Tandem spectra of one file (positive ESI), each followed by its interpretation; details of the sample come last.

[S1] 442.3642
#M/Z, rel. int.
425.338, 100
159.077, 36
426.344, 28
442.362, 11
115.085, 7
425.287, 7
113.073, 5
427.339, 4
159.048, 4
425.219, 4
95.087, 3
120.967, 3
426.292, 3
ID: C24H48N3O4+; most likely C24H47N3O4 as [M+H]+. No structure assigned. Class: Carboxylic acids and derivatives. Eluted at 6.8 min.
Ranked candidates for C24H47N3O4 [M+H]+: 0.15 5-(carbamoylamino)-2-(octadecanoylamino)pentanoic acid, CCCCCCCCCCCCCCCCCC(=O)NC(CCCNC(N)=O)C(=O)O (in silico); 0.85 none of these

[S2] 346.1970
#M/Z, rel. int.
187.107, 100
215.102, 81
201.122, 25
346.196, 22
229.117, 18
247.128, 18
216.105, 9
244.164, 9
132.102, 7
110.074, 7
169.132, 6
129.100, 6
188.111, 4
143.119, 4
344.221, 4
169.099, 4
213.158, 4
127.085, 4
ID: C15H28N3O6+; most likely C15H27N3O6 as [M+H]+. No structure assigned. Class: Polypeptides. Eluted at 2.2 min.

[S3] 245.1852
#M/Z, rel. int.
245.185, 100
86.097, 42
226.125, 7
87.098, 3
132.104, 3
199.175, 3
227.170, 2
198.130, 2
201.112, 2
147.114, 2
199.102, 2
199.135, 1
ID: C12H25N2O3+; most likely C12H24N2O3 as [M+H]+. No structure assigned. Class: Carboxylic acids and derivatives. Eluted at 2.1 min.
Ranked candidates for C12H24N2O3 [M+H]+: 0.25 Leucylleucine, CC(C)CC(N)C(=O)NC(CC(C)C)C(=O)O; 0.07 H-Leu-Ile-OH, CCC(C)C(NC(=O)C(N)CC(C)C)C(=O)O; 0.04 H-Ile-Leu-OH, CCC(C)C(N)C(=O)NC(CC(C)C)C(=O)O; 0.03 2-(2-aminohexanoylamino)-4-methylpentanoic acid, CCCCC(N)C(=O)NC(CC(C)C)C(=O)O; 0.61 none of these

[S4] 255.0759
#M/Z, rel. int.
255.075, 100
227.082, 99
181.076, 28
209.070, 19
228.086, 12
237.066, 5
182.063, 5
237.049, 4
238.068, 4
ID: C14H11N2O3+; most likely C14H10N2O3 as [M+H]+. No structure assigned. Eluted at 4.0 min.
Ranked candidates for C14H10N2O3 [M+H]+: 0.15 9H-Pyrido(3,4-b)indole-3-carboxylic acid, 1-acetyl-, CC(=O)c1nc(C(=O)O)cc2c1[nH]c1ccccc12; 0.10 O=C(O)c1cc2c([nH]c3ccccc32)c(C=CO)n1 (in silico); 0.75 none of these

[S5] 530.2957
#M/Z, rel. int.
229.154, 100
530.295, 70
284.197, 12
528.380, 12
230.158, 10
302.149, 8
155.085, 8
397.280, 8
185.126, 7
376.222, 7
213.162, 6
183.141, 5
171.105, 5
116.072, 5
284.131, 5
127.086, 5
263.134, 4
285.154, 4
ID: C27H40N5O6+; most likely C27H39N5O6 as [M+H]+. No structure assigned. Class: Polypeptides. Eluted at 3.3 min.
Ranked candidates for C27H39N5O6 [M+H]+: 0.16 CC(C)CC(NC(=O)C1CCCN1C(=O)C(Cc1ccccc1)NC(=O)C1CCCN1C(=O)CN)C(=O)O; 0.13 CCC(C)C(NC(=O)C1CCCN1C(=O)C(Cc1ccccc1)NC(=O)C1CCCN1C(=O)CN)C(=O)O; 0.71 none of these

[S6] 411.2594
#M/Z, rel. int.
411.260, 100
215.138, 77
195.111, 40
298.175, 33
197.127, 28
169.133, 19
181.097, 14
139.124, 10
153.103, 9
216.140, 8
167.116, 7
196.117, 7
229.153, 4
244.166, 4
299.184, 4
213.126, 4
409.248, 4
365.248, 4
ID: C20H35N4O5+; most likely C20H34N4O5 as [M+H]+. No structure assigned. Eluted at 2.5 min.

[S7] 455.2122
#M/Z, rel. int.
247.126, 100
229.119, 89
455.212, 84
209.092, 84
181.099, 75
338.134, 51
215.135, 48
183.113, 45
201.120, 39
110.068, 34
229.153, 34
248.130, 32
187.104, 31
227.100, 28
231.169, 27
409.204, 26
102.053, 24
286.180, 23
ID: The ion is C20H31N4O8+. Eluted at 2.4 min.

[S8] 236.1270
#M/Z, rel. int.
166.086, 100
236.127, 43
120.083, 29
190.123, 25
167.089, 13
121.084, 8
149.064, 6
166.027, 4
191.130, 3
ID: Tentative composition C13H18NO3+. Class: Carboxylic acids and derivatives. Eluted at 3.5 min.
Ranked candidates for C13H17NO3 [M+H]+: 0.29 2-(2-methylpropanoylamino)-3-phenylpropanoic acid, CC(C)C(=O)NC(Cc1ccccc1)C(=O)O; 0.16 Phe-C4:0, CCCC(=O)NC(Cc1ccccc1)C(=O)O; 0.55 none of these

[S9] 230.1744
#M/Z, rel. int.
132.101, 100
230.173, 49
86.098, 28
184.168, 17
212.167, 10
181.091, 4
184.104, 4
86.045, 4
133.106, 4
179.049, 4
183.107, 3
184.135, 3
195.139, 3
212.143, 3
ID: C12H24NO3+; most likely C12H23NO3 as [M+H]+. No structure assigned. Class: Carboxylic acids and derivatives. Eluted at 4.2 min.

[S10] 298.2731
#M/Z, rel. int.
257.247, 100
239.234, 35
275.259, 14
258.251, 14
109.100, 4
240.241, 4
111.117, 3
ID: The ion is C18H36NO2+. Eluted at 7.6 min.

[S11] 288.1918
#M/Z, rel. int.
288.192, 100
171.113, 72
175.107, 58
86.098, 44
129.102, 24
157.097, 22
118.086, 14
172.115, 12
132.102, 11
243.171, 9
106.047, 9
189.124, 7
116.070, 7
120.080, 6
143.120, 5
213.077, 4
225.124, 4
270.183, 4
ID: C13H26N3O4+; most likely C13H25N3O4 as [M+H]+. No structure assigned. Eluted at 2.2 min.
Ranked candidates for C13H25N3O4 [M+H]+: 0.05 Ile-Gly-Val, CCC(C)C(N)C(=O)NCC(=O)NC(C(=O)O)C(C)C; 0.05 Leu-Gly-Val, CC(C)CC(N)C(=O)NCC(=O)NC(C(=O)O)C(C)C; 0.90 none of these

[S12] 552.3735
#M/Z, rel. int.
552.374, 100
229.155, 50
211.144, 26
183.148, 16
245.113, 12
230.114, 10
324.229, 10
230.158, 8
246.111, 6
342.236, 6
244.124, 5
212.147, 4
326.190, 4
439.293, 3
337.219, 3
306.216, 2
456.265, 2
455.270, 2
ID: C28H50N5O6+; most likely C28H49N5O6 as [M+H]+. No structure assigned. Eluted at 3.5 min.
Ranked candidates for C28H49N5O6 [M+H]+: 0.10 CCC(C)C(N)C(=O)N1CCCC1C(=O)NC(C(=O)N1CCCC1C(=O)NC(C(=O)O)C(C)CC)C(C)CC (in silico); 0.04 CC(C)CC(N)C(=O)N1CCCC1C(=O)NC(CC(C)C)C(=O)N1CCCC1C(=O)NC(CC(C)C)C(=O)O; 0.86 none of these

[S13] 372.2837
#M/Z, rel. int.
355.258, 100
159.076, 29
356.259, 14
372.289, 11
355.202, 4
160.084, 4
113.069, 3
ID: C19H38N3O4+; most likely C19H37N3O4 as [M+H]+. No structure assigned. Class: Carboxylic acids and derivatives. Eluted at 5.2 min.

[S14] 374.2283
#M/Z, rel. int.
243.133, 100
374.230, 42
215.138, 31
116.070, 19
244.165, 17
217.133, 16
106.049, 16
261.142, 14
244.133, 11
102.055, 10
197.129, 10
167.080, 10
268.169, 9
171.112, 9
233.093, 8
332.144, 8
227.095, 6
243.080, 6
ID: C17H32N3O6+; most likely C17H31N3O6 as [M+H]+. No structure assigned. Eluted at 2.6 min.

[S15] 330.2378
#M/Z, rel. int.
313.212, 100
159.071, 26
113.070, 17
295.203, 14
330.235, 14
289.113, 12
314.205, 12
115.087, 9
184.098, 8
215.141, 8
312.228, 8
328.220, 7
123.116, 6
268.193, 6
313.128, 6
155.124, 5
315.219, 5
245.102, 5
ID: C16H32N3O4+; most likely C16H31N3O4 as [M+H]+. No structure assigned. Eluted at 4.3 min.

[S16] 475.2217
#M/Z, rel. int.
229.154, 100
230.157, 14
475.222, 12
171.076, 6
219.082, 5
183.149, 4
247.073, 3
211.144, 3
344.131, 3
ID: C20H35N4O7S+; most likely C20H34N4O7S as [M+H]+. No structure assigned. Eluted at 2.6 min.
Ranked candidates for C20H34N4O7S [M+H]+: 0.12 CCC(C)C(NC(=O)C1CCCN1C(=O)C(CCSC)NC(=O)C(N)CC(=O)O)C(=O)O (in silico); 0.04 CSCCC(NC(=O)C(N)CC(=O)O)C(=O)N1CCCC1C(=O)NC(CC(C)C)C(=O)O (in silico); 0.84 none of these

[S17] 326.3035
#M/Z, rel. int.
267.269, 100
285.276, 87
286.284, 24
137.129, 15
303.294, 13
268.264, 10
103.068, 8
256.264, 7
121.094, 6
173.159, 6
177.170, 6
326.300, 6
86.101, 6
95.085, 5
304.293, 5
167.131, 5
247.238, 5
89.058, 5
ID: The ion is C20H40NO2+. Eluted at 8.2 min.

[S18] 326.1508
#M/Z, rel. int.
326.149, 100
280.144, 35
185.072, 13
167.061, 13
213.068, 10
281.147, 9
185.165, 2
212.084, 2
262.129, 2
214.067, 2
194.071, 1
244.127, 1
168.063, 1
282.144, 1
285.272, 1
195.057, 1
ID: C18H20N3O3+; most likely C18H19N3O3 as [M+H]+. No structure assigned. Eluted at 5.3 min.
Ranked candidates for C18H19N3O3 [M+H]+: 0.12 CCC(C)C(NC(=O)c1cc2c(cn1)[nH]c1ccccc12)C(=O)O; 0.09 CCC(C)C(NC(=O)c1nccc2c1[nH]c1ccccc12)C(=O)O (in silico); 0.05 CC(C)CC(NC(=O)c1cc2c(cn1)[nH]c1ccccc12)C(=O)O; 0.74 none of these

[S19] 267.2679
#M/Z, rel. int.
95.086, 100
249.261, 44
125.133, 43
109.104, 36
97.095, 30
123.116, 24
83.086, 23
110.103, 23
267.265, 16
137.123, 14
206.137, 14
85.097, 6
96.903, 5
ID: The ion is C18H35O+. Possibly formed in the source. Eluted at 7.8 min.

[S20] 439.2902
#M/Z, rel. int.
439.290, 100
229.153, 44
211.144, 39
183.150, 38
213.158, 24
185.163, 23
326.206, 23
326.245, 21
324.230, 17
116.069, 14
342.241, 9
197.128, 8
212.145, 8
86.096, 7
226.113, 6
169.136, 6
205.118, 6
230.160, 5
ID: C22H39N4O5+; most likely C22H38N4O5 as [M+H]+. No structure assigned. Class: Polypeptides. Eluted at 3.0 min.
Ranked candidates for C22H38N4O5 [M+H]+: 0.07 CCC(C)C(N)C(=O)N1CCCC1C(=O)NC(CC(C)C)C(=O)N1CCCC1C(=O)O (in silico); 0.06 CC(C)CC(N)C(=O)N1CCCC1C(=O)NC(CC(C)C)C(=O)N1CCCC1C(=O)O (in silico); 0.04 CCC(C)C(NC(=O)C1CCCN1C(=O)C(N)CC(C)C)C(=O)N1CCCC1C(=O)O (in silico); 0.83 none of these

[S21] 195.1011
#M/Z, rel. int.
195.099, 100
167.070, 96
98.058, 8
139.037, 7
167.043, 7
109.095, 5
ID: C11H15O3+; most likely C11H14O3 as [M+H]+. No structure assigned. Eluted at 5.2 min.
Ranked candidates for C11H14O3 [M+H]+: 0.47 Ethyl 4-ethoxybenzoate, CCOC(=O)c1ccc(OCC)cc1; 0.07 6-methoxy-8-methyl-3,4-dihydro-2H-chromen-7-ol, COc1cc2c(c(C)c1O)OCCC2; 0.46 none of these

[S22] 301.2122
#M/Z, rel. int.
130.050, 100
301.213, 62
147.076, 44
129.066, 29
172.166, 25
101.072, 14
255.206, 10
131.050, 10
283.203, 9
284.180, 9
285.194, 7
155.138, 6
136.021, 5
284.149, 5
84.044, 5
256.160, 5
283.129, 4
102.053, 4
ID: C15H29N2O4+; most likely C15H28N2O4 as [M+H]+. No structure assigned. Class: Carboxylic acids and derivatives. Eluted at 4.3 min.
Ranked candidates for C15H28N2O4 [M+H]+: 0.30 Gln-C10:0, CCCCCCCCCC(=O)NC(CCC(N)=O)C(=O)O; 0.70 none of these

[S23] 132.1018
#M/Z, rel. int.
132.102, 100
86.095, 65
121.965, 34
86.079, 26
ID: C6H14NO2+; most likely C6H13NO2 as [M+H]+. No structure assigned. Class: Carboxylic acids and derivatives. Eluted at 9.4 min.
Ranked candidates for C6H13NO2 [M+H]+: 0.30 Isoleucine, CCC(C)C(N)C(=O)O; 0.04 Leucine, CC(C)CC(N)C(=O)O; 0.66 none of these

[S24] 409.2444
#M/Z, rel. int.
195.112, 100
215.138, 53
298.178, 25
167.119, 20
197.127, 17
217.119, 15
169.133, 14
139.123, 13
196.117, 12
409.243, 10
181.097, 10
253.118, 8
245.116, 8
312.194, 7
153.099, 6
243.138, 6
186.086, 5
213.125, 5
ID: C20H33N4O5+; most likely C20H32N4O5 as [M+H]+. No structure assigned. Eluted at 2.5 min.

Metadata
Species: Staphylococcus epidermidis
MS platform: maXis
Sample metadata: medium: Tryptic Soy Broth; material: bacterial culture supernatant extract; extract: methanol; setting: healthy human skin isolate
Data set: Staphylococcus healthy skin isolates
